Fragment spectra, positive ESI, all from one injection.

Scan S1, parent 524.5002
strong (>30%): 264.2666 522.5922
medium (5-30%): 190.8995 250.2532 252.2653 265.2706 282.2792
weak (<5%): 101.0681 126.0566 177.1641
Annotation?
ceramide; Cer 18:1;O2/15:0; C33H65NO3; [M+H]+. tR 610 s.
Fragment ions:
250.2532: C17H32N+
252.2653: C17H34N+
264.2666: C18H34N+
282.2792: C18H36NO+

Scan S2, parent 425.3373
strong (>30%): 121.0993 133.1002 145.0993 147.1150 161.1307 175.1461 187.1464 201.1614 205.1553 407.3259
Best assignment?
Ion formula C29H45O2+; adduct and structure open. Estimated probability 1.00. tR 419 s.
Fragment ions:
121.0993: C9H13+
133.1002: C10H13+
145.0993: C11H13+
147.1150: C11H15+
161.1307: C12H17+
175.1461: C13H19+
187.1464: C14H19+
201.1614: C15H21+
205.1553: C14H21O+
407.3259: C29H43O+ loss of H2O

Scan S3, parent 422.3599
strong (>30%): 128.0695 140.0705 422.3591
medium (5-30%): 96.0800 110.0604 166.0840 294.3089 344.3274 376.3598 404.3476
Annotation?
Tentative composition C26H48NO3+. Estimated probability 0.54. tR 542 s.
Fragment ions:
96.0800: C6H10N+
110.0604: C6H8NO+
128.0695: C6H10NO2+
140.0705: C7H10NO2+
166.0840: C9H12NO2+
344.3274: C24H42N+ loss of C2H6O3
376.3598: C25H46NO+ loss of CH2O2
404.3476: C26H46NO2+ loss of H2O
422.3591: C26H48NO3+ (precursor)

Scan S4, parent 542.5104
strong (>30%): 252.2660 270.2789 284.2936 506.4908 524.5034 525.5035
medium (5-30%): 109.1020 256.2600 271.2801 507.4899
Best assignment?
Likely formula C33H67NO4 ([M+H]+, ion C33H68NO4+). Class: Sphingolipids. Estimated probability 0.97. tR 586 s.
Fragment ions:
109.1020: C8H13+
252.2660: C17H34N+
256.2600: C16H34NO+
270.2789: C17H36NO+
284.2936: C18H38NO+
506.4908: C33H64NO2+ loss of 2 H2O
524.5034: C33H66NO3+ loss of H2O

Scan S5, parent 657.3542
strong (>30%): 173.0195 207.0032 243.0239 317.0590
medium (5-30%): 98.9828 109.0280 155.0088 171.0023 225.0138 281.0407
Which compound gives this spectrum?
Unassigned. tR 417 s.

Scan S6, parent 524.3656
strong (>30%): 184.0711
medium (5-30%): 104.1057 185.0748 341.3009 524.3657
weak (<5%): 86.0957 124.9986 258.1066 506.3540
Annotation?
[M+H]+ of LPC 18:0, C26H54NO7P (rule-based lipid annotation). tR 431 s.
Fragment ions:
104.1057: C5H14NO+
184.0711: C5H15NO4P+
341.3009: C21H41O3+
524.3657: C26H55NO7P+ (precursor)

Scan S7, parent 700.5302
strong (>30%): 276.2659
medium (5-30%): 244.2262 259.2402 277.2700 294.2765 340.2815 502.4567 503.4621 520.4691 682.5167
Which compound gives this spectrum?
[M+H]+ of HexCer 33:2;O3, C39H73NO9. Estimated probability 0.94. tR 533 s.
Fragment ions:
244.2262: C14H30NO2+
259.2402: C19H31+
276.2659: C19H34N+
294.2765: C19H36NO+
340.2815: C20H38NO3+
502.4567: C33H60NO2+
520.4691: C33H62NO3+
682.5167: C39H72NO8+ loss of H2O

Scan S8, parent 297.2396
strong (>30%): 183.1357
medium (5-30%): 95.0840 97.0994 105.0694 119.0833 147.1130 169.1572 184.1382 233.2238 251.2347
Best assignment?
Tentative composition C18H33O3+. Estimated probability 0.62. tR 419 s.
Fragment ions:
95.0840: C7H11+
97.0994: C7H13+
105.0694: C8H9+
119.0833: C9H11+
169.1572: C11H21O+
183.1357: C11H19O2+
233.2238: C17H29+ loss of CH2O2 + H2O
251.2347: C17H31O+ loss of CH2O2

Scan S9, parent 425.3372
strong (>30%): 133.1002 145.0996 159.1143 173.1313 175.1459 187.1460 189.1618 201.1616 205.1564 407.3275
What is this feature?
Ion formula C29H45O2+; adduct and structure open. Estimated probability 1.00. tR 418 s.
Fragment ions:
133.1002: C10H13+
145.0996: C11H13+
159.1143: C12H15+
173.1313: C13H17+
175.1459: C13H19+
187.1460: C14H19+
189.1618: C14H21+
201.1616: C15H21+
205.1564: C14H21O+
407.3275: C29H43O+ loss of H2O

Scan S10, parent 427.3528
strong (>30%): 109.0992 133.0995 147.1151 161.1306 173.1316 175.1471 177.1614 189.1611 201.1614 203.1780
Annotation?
Ion formula C29H47O2+; adduct and structure open. Estimated probability 1.00. tR 437 s.
Fragment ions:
109.0992: C8H13+
133.0995: C10H13+
147.1151: C11H15+
161.1306: C12H17+
173.1316: C13H17+
175.1471: C13H19+
177.1614: C13H21+
189.1611: C14H21+
201.1614: C15H21+
203.1780: C15H23+

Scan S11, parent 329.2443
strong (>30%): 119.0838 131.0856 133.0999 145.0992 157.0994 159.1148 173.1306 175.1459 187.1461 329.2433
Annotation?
Ion formula C22H33O2+; adduct and structure open. Estimated probability 1.00. tR 466 s.
Fragment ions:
119.0838: C9H11+
131.0856: C10H11+
133.0999: C10H13+
145.0992: C11H13+
157.0994: C12H13+
159.1148: C12H15+
173.1306: C13H17+
175.1459: C13H19+
187.1461: C14H19+
329.2433: C22H33O2+ (precursor)

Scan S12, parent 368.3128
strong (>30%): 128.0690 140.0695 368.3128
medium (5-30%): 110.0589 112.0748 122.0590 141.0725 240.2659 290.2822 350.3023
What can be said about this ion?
Ion formula C22H42NO3+; adduct and structure open. Estimated probability 0.94. tR 503 s.
Fragment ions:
110.0589: C6H8NO+
112.0748: C6H10NO+
122.0590: C7H8NO+
128.0690: C6H10NO2+
140.0695: C7H10NO2+
240.2659: C16H34N+
290.2822: C20H36N+ loss of C2H6O3
350.3023: C22H40NO2+ loss of H2O
368.3128: C22H42NO3+ (precursor)

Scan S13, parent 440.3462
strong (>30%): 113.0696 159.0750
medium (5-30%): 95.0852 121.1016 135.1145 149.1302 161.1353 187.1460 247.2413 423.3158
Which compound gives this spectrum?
Likely formula C24H45N3O4 ([M+H]+, ion C24H46N3O4+). Class: Carboxylic acids and derivatives. Estimated probability 0.93. tR 416 s.
Fragment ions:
95.0852: C7H11+
113.0696: C5H9N2O+
121.1016: C9H13+
135.1145: C10H15+
149.1302: C11H17+
159.0750: C6H11N2O3+
187.1460: C14H19+
247.2413: C18H31+
423.3158: C24H43N2O4+ loss of NH3

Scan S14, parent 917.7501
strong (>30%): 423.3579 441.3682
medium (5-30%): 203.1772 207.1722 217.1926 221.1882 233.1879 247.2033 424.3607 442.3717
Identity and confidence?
Ion formula C60H101O6+; adduct and structure open. Class: Prenol lipids. Estimated probability 0.97. tR 439 s.
Fragment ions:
203.1772: C15H23+
207.1722: C14H23O+
217.1926: C16H25+
221.1882: C15H25O+
233.1879: C16H25O+
247.2033: C17H27O+
423.3579: C30H47O+
441.3682: C30H49O2+

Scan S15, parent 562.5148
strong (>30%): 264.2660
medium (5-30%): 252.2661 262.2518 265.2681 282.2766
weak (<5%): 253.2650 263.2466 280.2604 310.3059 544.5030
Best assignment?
Head-group and chain ions give ceramide: Cer 18:1;O2/18:2, C36H67NO3, [M+H]+. Double-bond positions are not determined. tR 606 s.
Fragment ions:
252.2661: C17H34N+
262.2518: C18H32N+
264.2660: C18H34N+
280.2604: C18H34NO+
282.2766: C18H36NO+

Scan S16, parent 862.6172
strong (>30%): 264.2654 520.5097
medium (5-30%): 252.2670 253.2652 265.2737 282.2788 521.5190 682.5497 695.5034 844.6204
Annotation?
C46H87NO13, [M+H]+: Hex2Cer 18:1;O2/16:0 or an isomer (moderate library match). tR 562 s.
Fragment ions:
252.2670: C17H34N+
264.2654: C18H34N+
282.2788: C18H36NO+
520.5097: C34H66NO2+
844.6204: C46H86NO12+ loss of H2O

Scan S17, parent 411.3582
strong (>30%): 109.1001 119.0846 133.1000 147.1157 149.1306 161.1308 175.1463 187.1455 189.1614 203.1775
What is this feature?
Likely formula C29H46O ([M+H]+, ion C29H47O+). Estimated probability 0.82. tR 487 s.
Candidates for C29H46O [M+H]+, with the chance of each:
0.29 CC1(C)CCC2CCC3(C)C(=CCC4C5(C)CCC(=O)C(C)(C)C5CCC43C)C2C1
0.03 CC1CCC2(C)CCC3(C)C(=CCC4C5(C)CCC(=O)C(C)C5CCC43C)C2C1C
0.68 not listed
Fragment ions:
109.1001: C8H13+
119.0846: C9H11+
133.1000: C10H13+
147.1157: C11H15+
149.1306: C11H17+
161.1308: C12H17+
175.1463: C13H19+
187.1455: C14H19+
189.1614: C14H21+
203.1775: C15H23+

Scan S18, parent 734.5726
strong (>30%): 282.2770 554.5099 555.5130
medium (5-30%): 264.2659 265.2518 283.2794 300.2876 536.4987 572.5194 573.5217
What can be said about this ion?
Likely formula C40H79NO10 ([M+H]+, ion C40H80NO10+). Class: Sphingolipids. Estimated probability 0.96. tR 550 s.
Fragment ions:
264.2659: C18H34N+
265.2518: C18H33O+
282.2770: C18H36NO+
300.2876: C18H38NO2+
536.4987: C34H66NO3+
554.5099: C34H68NO4+
572.5194: C34H70NO5+

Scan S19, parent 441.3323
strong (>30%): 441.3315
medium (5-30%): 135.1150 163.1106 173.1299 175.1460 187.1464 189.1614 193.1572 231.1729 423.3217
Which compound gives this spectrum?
Ion formula C29H45O3+; adduct and structure open. Estimated probability 1.00. tR 415 s.
Fragment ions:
135.1150: C10H15+
163.1106: C11H15O+
173.1299: C13H17+
175.1460: C13H19+
187.1464: C14H19+
189.1614: C14H21+
193.1572: C13H21O+
231.1729: C16H23O+
423.3217: C29H43O2+ loss of H2O
441.3315: C29H45O3+ (precursor)

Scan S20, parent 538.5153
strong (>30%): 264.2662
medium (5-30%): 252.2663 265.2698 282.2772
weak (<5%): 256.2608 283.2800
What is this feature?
Fragments are those of a ceramide. Mass fits Cer 18:1;O2/16:0, C34H67NO3, as [M+H]+. tR 630 s.
Fragment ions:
252.2663: C17H34N+
264.2662: C18H34N+
282.2772: C18H36NO+

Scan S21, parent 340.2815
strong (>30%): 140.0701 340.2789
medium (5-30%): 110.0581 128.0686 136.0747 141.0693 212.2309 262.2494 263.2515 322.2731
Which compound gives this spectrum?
Tentative composition C20H38NO3+. Estimated probability 0.80. tR 466 s.
Fragment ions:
110.0581: C6H8NO+
128.0686: C6H10NO2+
136.0747: C8H10NO+
140.0701: C7H10NO2+
141.0693: C11H9+
262.2494: C18H32N+ loss of C2H6O3
322.2731: C20H36NO2+ loss of H2O

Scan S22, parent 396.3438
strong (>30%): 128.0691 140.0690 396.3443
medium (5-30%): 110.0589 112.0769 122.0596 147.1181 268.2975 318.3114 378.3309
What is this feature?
Ion formula C24H46NO3+; adduct and structure open. Estimated probability 0.99. tR 539 s.
Fragment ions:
110.0589: C6H8NO+
112.0769: C6H10NO+
122.0596: C7H8NO+
128.0691: C6H10NO2+
140.0690: C7H10NO2+
268.2975: C18H38N+
318.3114: C22H40N+ loss of C2H6O3
378.3309: C24H44NO2+ loss of H2O
396.3443: C24H46NO3+ (precursor)

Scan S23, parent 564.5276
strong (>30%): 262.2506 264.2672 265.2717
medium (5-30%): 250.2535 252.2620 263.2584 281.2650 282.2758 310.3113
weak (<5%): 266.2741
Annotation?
Likely formula C36H69NO3 ([M+H]+, ion C36H70NO3+). Class: Sphingolipids. Estimated probability 0.96. tR 634 s.
Fragment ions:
250.2535: C17H32N+
262.2506: C18H32N+
264.2672: C18H34N+
282.2758: C18H36NO+
310.3113: C20H40NO+

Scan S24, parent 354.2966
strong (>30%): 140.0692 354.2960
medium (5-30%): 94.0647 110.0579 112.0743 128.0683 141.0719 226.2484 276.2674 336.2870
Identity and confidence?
Ion formula C21H40NO3+; adduct and structure open. Estimated probability 0.99. tR 481 s.
Fragment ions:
94.0647: C6H8N+
110.0579: C6H8NO+
112.0743: C6H10NO+
128.0683: C6H10NO2+
140.0692: C7H10NO2+
276.2674: C19H34N+ loss of C2H6O3
336.2870: C21H38NO2+ loss of H2O
354.2960: C21H40NO3+ (precursor)

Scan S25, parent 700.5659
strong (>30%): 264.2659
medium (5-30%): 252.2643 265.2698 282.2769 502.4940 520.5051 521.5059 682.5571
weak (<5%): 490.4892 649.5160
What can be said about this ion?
[M+H]+ of HexCer 18:1;O2/16:0, C40H77NO8 (rule-based lipid annotation). tR 581 s.
Fragment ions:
264.2659: C18H34N+
282.2769: C18H36NO+
502.4940: C34H64NO+
520.5051: C34H66NO2+
521.5059: C38H65+
682.5571: C40H76NO7+ loss of H2O

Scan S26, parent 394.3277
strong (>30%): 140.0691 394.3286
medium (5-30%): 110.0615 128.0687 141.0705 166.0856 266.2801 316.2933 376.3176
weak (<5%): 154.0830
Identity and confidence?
Ion formula C24H44NO3+; adduct and structure open. Estimated probability 0.96. tR 508 s.
Fragment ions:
128.0687: C6H10NO2+
140.0691: C7H10NO2+
166.0856: C9H12NO2+
266.2801: C18H36N+
376.3176: C24H42NO2+ loss of H2O
394.3286: C24H44NO3+ (precursor)

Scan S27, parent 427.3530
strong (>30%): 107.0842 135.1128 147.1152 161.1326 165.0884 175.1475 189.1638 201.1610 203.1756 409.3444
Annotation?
Ion formula C29H47O2+; adduct and structure open. Estimated probability 1.00. tR 491 s.
Fragment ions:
107.0842: C8H11+
147.1152: C11H15+
161.1326: C12H17+
165.0884: C10H13O2+
175.1475: C13H19+
189.1638: C14H21+
201.1610: C15H21+
409.3444: C29H45O+ loss of H2O

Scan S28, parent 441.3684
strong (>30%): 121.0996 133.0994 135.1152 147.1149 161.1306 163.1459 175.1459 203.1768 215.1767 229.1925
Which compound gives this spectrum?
Soyaspongenol C, C30H48O2, [M+H]+, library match (level 2). SMILES CC1(C)C=CC2(C)CCC3(C)C(=CCC4C5(C)CCC(O)C(C)(CO)C5CCC43C)C2C1. tR 440 s.
Fragment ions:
121.0996: C9H13+
133.0994: C10H13+
135.1152: C10H15+
147.1149: C11H15+
161.1306: C12H17+
163.1459: C12H19+
175.1459: C13H19+
203.1768: C15H23+
215.1767: C16H23+
229.1925: C17H25+

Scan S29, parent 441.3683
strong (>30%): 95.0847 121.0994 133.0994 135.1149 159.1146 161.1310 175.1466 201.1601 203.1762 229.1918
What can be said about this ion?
Ion formula C30H49O2+; adduct and structure open. Estimated probability 1.00. tR 431 s.
Fragment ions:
95.0847: C7H11+
121.0994: C9H13+
133.0994: C10H13+
135.1149: C10H15+
159.1146: C12H15+
161.1310: C12H17+
175.1466: C13H19+
203.1762: C15H23+
229.1918: C17H25+

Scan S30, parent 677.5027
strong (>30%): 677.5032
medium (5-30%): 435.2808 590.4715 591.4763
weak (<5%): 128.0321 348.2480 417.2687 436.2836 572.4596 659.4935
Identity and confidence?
Likely formula C37H70N2O7 ([M+Na]+, ion C37H70N2NaO7+). Class: Carboxylic acids and derivatives. Estimated probability 0.99. tR 597 s.
Candidates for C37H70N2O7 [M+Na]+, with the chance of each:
0.48 CC(C)CCCCCCCCCCCC(=O)OC(CCCCCCCCCCCC(C)C)CC(=O)NCC(=O)NC(CO)C(=O)O
0.07 NAGlySer 15:0/17:0, CCCCCCCCCCCCCCC(=O)OC(CCCCCCCC)CCCCCCCC(=O)NCC(=O)NC(CO)C(=O)O
0.05 CCCC(C)CCCCCCCCCC(CC(=O)NCC(=O)NC(CO)C(=O)O)OC(=O)CCCCCCCCCCCC(C)C
0.40 not listed
Fragment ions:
417.2687: C22H38N2NaO4+
435.2808: C22H40N2NaO5+
659.4935: C37H68N2NaO6+ loss of H2O
677.5032: C37H70N2NaO7+ (precursor)

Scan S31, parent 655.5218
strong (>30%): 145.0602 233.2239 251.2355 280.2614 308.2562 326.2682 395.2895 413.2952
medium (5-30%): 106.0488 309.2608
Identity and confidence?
Likely formula C37H70N2O7 ([M+H]+, ion C37H71N2O7+). Estimated probability 1.00. tR 598 s.
Candidates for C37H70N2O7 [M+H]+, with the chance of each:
0.49 CC(C)CCCCCCCCCCCC(=O)OC(CCCCCCCCCCCC(C)C)CC(=O)NCC(=O)NC(CO)C(=O)O
0.05 NAGlySer 15:0/17:0, CCCCCCCCCCCCCCC(=O)OC(CCCCCCCC)CCCCCCCC(=O)NCC(=O)NC(CO)C(=O)O
0.46 not listed
Fragment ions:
106.0488: C3H8NO3+
145.0602: C5H9N2O3+
251.2355: C17H31O+
280.2614: C18H34NO+
308.2562: C19H34NO2+
326.2682: C19H36NO3+
395.2895: C22H39N2O4+
413.2952: C22H41N2O5+

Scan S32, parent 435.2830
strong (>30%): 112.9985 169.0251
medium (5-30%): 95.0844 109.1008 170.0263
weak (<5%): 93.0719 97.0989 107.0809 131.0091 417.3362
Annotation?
Likely formula C22H43O6P ([M+H]+, ion C22H44O6P+). Estimated probability 0.93. tR 489 s.
Candidates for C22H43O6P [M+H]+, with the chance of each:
0.15 CCCCCCCCC=CCCCCCCC=COCC(O)COP(=O)(O)OC (in silico)
0.85 not listed
Fragment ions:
95.0844: C7H11+
97.0989: C7H13+
109.1008: C8H13+
112.9985: CH6O4P+
169.0251: C4H10O5P+

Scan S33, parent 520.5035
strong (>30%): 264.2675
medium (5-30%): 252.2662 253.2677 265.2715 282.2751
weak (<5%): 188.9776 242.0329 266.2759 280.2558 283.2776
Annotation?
Lipid: Cer 18:1;O2/16:0 (C34H67NO3, [M+H-H2O]+). tR 629 s.
Fragment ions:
252.2662: C17H34N+
264.2675: C18H34N+
282.2751: C18H36NO+

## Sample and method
Sample origin: Mus musculus
MS platform: impact
Study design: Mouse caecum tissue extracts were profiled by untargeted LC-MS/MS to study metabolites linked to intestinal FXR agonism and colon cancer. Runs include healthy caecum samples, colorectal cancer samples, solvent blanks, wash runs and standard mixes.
Sample: method: C18 RP-UHPLC, Bruker Maxis Impact, positive ESI; health: healthy; material: caecum tissue; extract: methanol-water (1:1)
Study: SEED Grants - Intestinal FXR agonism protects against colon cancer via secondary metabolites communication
